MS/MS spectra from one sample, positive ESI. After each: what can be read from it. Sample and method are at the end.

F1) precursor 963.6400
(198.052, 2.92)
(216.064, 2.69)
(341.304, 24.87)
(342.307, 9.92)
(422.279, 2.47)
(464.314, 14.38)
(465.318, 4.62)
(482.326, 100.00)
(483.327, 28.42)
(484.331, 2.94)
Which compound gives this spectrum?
The ion is C46H97N2O14P2+. Likely class: Glycerophospholipids. Estimated probability 0.95. Elutes at 388 s.

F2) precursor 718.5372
(85.100, 7.76) <C6H13+>
(95.083, 7.97)
(111.077, 7.13)
(137.125, 12.26)
(184.073, 100.00)
(185.075, 15.10)
(221.227, 7.34) <C16H29+>
(239.238, 16.14) <C16H31O+>
(247.269, 8.39)
(265.251, 6.92) <C18H33O+>
(313.272, 11.53) <C19H37O3+>
(329.806, 7.03)
(570.046, 7.03)
(575.445, 7.03)
(575.504, 58.79) <C37H67O4+>
(576.507, 20.54)
(577.515, 69.48) <C37H69O4+>
(578.523, 36.47) <C33H73NO4P+>
Identity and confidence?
The ion is C39H77NO8P+. Likely class: Glycerophospholipids. Estimated probability 0.99. Elutes at 413 s.

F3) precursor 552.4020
(86.095, 13.85) <C5H12N+>
(104.106, 36.25) <C5H14NO+>
(105.114, 10.25)
(124.995, 13.66)
(166.062, 10.44) <C5H13NO3P+>
(174.041, 11.77)
(184.072, 100.00)
(209.072, 11.77)
(212.997, 12.15)
(244.280, 10.25)
(269.036, 11.77)
(322.283, 11.77)
(340.325, 17.27)
(412.350, 11.00)
(532.443, 11.77)
(534.388, 11.57) <C28H57NO6P+ (loss of H2O)>
(536.174, 12.15)
(550.655, 11.00)
What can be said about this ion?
Lipid: LPC 20:0 (C28H58NO7P, [M+H]+). Elutes at 439 s.

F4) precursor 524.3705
(97.099, 10.36)
(99.997, 10.55)
(107.082, 15.62)
(109.099, 14.31)
(118.085, 12.62) <C5H12NO2+>
(119.085, 13.56) <C9H11+>
(124.996, 11.30)
(131.083, 10.74)
(140.064, 11.30)
(184.071, 16.94)
(247.219, 14.88)
(292.300, 12.24) <C20H38N+>
(308.328, 11.30) <C21H42N+>
(312.136, 11.49)
(352.356, 24.29) <C23H46NO+>
(368.369, 11.87)
(383.352, 100.00) <C24H47O3+>
(384.354, 20.90)
Annotation?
Best ion formula, uncertain: C26H55NO7P+. Likely class: Glycerophospholipids. Estimated probability 0.85. Elutes at 456 s.

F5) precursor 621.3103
(121.098, 15.94)
(205.039, 27.08)
(213.163, 16.39) <C16H21+>
(215.141, 26.17) <C15H19O+>
(223.052, 49.46)
(264.268, 20.15)
(271.203, 22.71) <C19H27O+>
(279.114, 69.04)
(297.119, 18.95)
(335.179, 14.73)
(397.059, 13.83) <C17H19O7P2+>
(453.118, 63.13) <C21H27O7P2+>
(509.182, 100.00) <C25H35O7P2+>
(510.185, 41.80)
(565.247, 31.74) <C29H43O7P2+ (loss of C4H8)>
(566.255, 12.78)
(618.590, 13.68)
(621.305, 23.61) <C33H51O7P2+ (precursor)>
Identity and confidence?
Ion C33H51O7P2+, likely [M+H]+ of C33H50O7P2; structure open. Estimated probability 0.93. Elutes at 533 s.
Chance of each structure for C33H50O7P2 [M+H]+: 45% CC(C)(C)c1ccc(OP2OCC3(CO2)COP(=O)(Oc2ccc(C(C)(C)C)cc2C(C)(C)C)OC3)c(C(C)(C)C)c1; 55% none of these

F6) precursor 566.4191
(109.097, 13.60)
(133.064, 15.52) <C9H9O+>
(133.084, 15.99)
(175.108, 13.84)
(177.092, 30.79) <C11H13O2+>
(194.072, 14.09)
(210.140, 15.04)
(282.276, 29.83) <C18H36NO+>
(283.288, 13.37)
(301.286, 13.84) <C22H37+>
(310.310, 35.08) <C20H40NO+>
(311.354, 13.12)
(394.404, 25.29) <C26H52NO+>
(414.230, 16.71)
(424.140, 14.32)
(425.401, 100.00) <C27H53O3+>
(426.398, 13.37)
(563.395, 13.12)
Which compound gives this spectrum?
[M+H]+ of LPE 24:0, C29H60NO7P (rule-based lipid annotation). Branching and the place of the chain on the backbone are not determined. Elutes at 543 s.

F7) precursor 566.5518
(96.079, 6.77)
(109.103, 6.77)
(121.102, 7.28)
(224.235, 7.48) <C15H30N+>
(236.234, 8.28)
(247.244, 6.97)
(252.264, 22.33)
(264.168, 7.28)
(264.268, 100.00) <C18H34N+>
(265.271, 23.03)
(282.276, 41.50) <C18H36NO+>
(283.285, 13.73)
(292.302, 11.21)
(308.299, 8.18)
(310.312, 18.79) <C20H40NO+>
(327.332, 11.72)
(548.553, 7.48)
(564.520, 10.10)
What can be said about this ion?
Cer 18:1;O2/18:0, C36H71NO3, [M+H]+; ceramide by its class-specific fragments. Double-bond positions are not determined. Elutes at 610 s.

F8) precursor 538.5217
(97.103, 16.05)
(101.080, 13.88)
(107.963, 11.93)
(165.092, 12.37) <C10H13O2+>
(212.209, 13.88)
(241.002, 12.37)
(252.272, 23.86)
(264.267, 100.00) <C18H34N+>
(265.271, 26.46)
(277.250, 11.93) <C19H33O+>
(281.298, 23.00)
(282.280, 96.29) <C18H36NO+>
(283.279, 16.70)
(299.309, 24.07)
(302.005, 13.88)
(364.064, 13.45)
(383.057, 11.93)
(536.611, 14.32)
Identity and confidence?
Level 3: Cer 18:1;O2/16:0 | C34H67NO3 | [M+H]+. Double-bond positions are not determined. Elutes at 695 s.

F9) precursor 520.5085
(91.053, 4.92) <C7H7+>
(109.095, 5.08)
(148.047, 4.75)
(160.065, 4.43)
(162.988, 4.75)
(180.873, 4.83)
(199.069, 5.56)
(227.195, 4.51)
(253.270, 5.88)
(264.268, 100.00) <C18H34N+>
(265.271, 16.76)
(266.276, 4.43)
(282.277, 20.87) <C18H36NO+>
(365.186, 4.59)
(375.207, 5.56)
(431.247, 4.92)
(490.498, 4.59) <C33H64NO+ (loss of CH2O)>
(502.503, 5.00)
Annotation?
Level 3: Cer 18:1;O2/16:0 | C34H67NO3 | [M+H-H2O]+. Elutes at 700 s.

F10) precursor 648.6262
(100.067, 7.14)
(208.183, 7.59)
(209.838, 8.37)
(219.009, 6.25)
(226.954, 7.14)
(253.310, 6.48)
(264.267, 100.00) <C18H34N+>
(265.275, 29.03)
(272.160, 6.59)
(282.280, 17.64) <C18H36NO+>
(283.116, 7.03)
(462.101, 6.48)
(582.597, 6.36) <C41H76N+ (loss of CH6O3)>
(608.539, 7.37)
(612.588, 10.71)
(630.635, 6.48)
(646.564, 7.26)
(646.634, 24.78)
Which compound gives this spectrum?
Lipid: Cer 18:1;O2/24:1 (C42H81NO3, [M+H]+). Double-bond positions are not determined. Elutes at 715 s.

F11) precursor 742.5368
(93.067, 10.95)
(97.098, 10.13)
(164.004, 11.11)
(184.073, 100.00)
(189.877, 10.13)
(263.234, 17.15) <C18H31O+>
(265.263, 12.90)
(267.262, 12.09)
(297.036, 10.62)
(388.887, 11.11)
(600.499, 10.95) <C38H66NO4+>
(601.521, 24.18) <C39H69O4+>
(601.568, 15.84)
(602.522, 33.18) <C35H73NO4P+>
(603.534, 49.83) <C39H71O4+>
(604.536, 13.23)
(605.545, 30.88)
(634.655, 14.38)
What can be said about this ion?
The ion is C41H77NO8P+. Likely class: Glycerophospholipids. Estimated probability 0.99. Elutes at 749 s.

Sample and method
Species named by the depositors: Homo sapiens
Acquired on: maXis
Preparation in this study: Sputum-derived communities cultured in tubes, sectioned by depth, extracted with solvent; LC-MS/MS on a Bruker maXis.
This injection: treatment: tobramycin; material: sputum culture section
Title: 3D WinCF Tubes
